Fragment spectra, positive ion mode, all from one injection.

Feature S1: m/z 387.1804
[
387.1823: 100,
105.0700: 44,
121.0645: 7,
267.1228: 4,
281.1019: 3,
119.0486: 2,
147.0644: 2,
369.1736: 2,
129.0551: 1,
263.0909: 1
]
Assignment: Ion formula C22H27O6+; adduct and structure open. Retention time: 30 s.
Peak assignments: m/z 105.0700 C8H9+ | m/z 119.0486 C8H7O+ | m/z 121.0645 C8H9O+ | m/z 147.0644 C6H11O4+ | m/z 267.1228 C14H19O5+ (C8H8O lost) | m/z 281.1019 C14H17O6+ (C8H10 lost) | m/z 387.1823 C22H27O6+ precursor

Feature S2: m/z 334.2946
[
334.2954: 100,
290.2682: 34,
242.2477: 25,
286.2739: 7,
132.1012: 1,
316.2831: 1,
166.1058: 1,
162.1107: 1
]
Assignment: Ion formula C18H40NO4+; adduct and structure open. Likely class: Organonitrogen compounds. Retention time: 46 s.
Peak assignments: m/z 132.1012 C6H14NO2+ | m/z 242.2477 C15H32NO+ (C3H8O3 lost) | m/z 286.2739 C17H36NO2+ (CH4O2 lost) | m/z 290.2682 C16H36NO3+ (C2H4O lost) | m/z 334.2954 C18H40NO4+ precursor
Candidates for C18H40NO4 [M]+, with the chance of each: CCCCCCCCCCCC[N+](CCO)(CCO)CC(O)O (in silico): 0.10 | something else: 0.90

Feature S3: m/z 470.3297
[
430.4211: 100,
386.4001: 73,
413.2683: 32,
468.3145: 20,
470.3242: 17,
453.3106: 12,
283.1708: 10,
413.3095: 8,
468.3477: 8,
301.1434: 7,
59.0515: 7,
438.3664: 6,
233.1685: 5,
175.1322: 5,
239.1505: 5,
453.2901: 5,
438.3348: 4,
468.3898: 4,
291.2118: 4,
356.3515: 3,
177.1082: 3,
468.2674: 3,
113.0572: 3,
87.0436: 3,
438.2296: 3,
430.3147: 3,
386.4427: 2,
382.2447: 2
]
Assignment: No confident match or formula. Retention time: 126 s.

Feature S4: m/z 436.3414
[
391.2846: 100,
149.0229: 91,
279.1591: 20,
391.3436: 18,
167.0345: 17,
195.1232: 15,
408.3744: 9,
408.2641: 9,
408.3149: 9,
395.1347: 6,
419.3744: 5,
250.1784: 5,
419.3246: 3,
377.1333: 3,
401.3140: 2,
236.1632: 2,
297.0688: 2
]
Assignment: Likely formula C26H42O4 ([M+NH4]+, ion C26H46NO4+). Likely class: Benzene and substituted derivatives. Retention time: 163 s.
Peak assignments: m/z 149.0229 C8H5O3+ | m/z 167.0345 C8H7O4+ | m/z 250.1784 C15H24NO2+ (C11H22O2 lost) | m/z 279.1591 C16H23O4+ (C10H23N lost) | m/z 391.2846 C24H39O4+ (C2H7N lost) | m/z 391.3436 C25H45NO2+•

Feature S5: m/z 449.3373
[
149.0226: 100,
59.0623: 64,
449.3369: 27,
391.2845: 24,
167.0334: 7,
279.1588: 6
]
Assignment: Ion formula C26H45N2O4+; adduct and structure open. Another ion of the same compound would help confirm this. Retention time: 176 s.
Peak assignments: m/z 149.0226 C8H5O3+ | m/z 167.0334 C8H7O4+ | m/z 279.1588 C16H23O4+ (C10H22N2 lost) | m/z 391.2845 C24H39O4+ (C2H6N2 lost) | m/z 449.3369 C26H45N2O4+ precursor

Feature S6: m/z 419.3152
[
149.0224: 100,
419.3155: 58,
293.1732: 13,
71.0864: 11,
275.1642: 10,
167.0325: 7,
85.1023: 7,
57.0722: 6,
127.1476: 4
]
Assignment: Ion formula C26H43O4+; adduct and structure open. Likely class: Benzene and substituted derivatives. Retention time: 282 s.
Peak assignments: m/z 127.1476 C9H19+ | m/z 149.0224 C8H5O3+ | m/z 275.1642 C17H23O3+ (C9H20O lost) | m/z 293.1732 C17H25O4+ (C9H18 lost) | m/z 419.3155 C26H43O4+ precursor

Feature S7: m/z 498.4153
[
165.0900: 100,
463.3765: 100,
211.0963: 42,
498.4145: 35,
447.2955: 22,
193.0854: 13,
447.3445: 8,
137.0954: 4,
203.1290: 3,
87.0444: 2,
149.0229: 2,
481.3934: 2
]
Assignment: Likely formula C29H52O5 ([M+NH4]+, ion C29H56NO5+). Retention time: 316 s.
Peak assignments: m/z 137.0954 C9H13O+ | m/z 165.0900 C10H13O2+ | m/z 193.0854 C11H13O3+ | m/z 211.0963 C11H15O4+ | m/z 463.3765 C29H51O4+ (H2O + NH3 lost) | m/z 498.4145 C29H56NO5+ precursor

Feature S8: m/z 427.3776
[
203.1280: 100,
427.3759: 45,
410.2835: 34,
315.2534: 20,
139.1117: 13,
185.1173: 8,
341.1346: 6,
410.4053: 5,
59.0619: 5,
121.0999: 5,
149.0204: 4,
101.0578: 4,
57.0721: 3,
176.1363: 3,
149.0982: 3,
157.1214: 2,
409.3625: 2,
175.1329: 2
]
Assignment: Ion formula C26H51O4+; adduct and structure open. Likely class: Fatty Acyls. Retention time: 317 s.
Peak assignments: m/z 139.1117 C9H15O+ | m/z 185.1173 C10H17O3+ | m/z 203.1280 C10H19O4+ | m/z 315.2534 C18H35O4+ (C8H16 lost) | m/z 427.3759 C26H51O4+ precursor
Candidates for C26H50O4 [M+H]+, with the chance of each: Dioctyl sebacate, CCCCCCCCOC(=O)CCCCCCCCC(=O)OCCCCCCCC: 0.30 | bis (2ethylhexyl) sebacate, CCCCC(CC)COC(=O)CCCCCCCCC(=O)OCC(CC)CCCC: 0.10 | something else: 0.60

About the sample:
Source: Mus musculus
Material: lipid standards
Run type: standard
Method: QTOF positive mode
Study: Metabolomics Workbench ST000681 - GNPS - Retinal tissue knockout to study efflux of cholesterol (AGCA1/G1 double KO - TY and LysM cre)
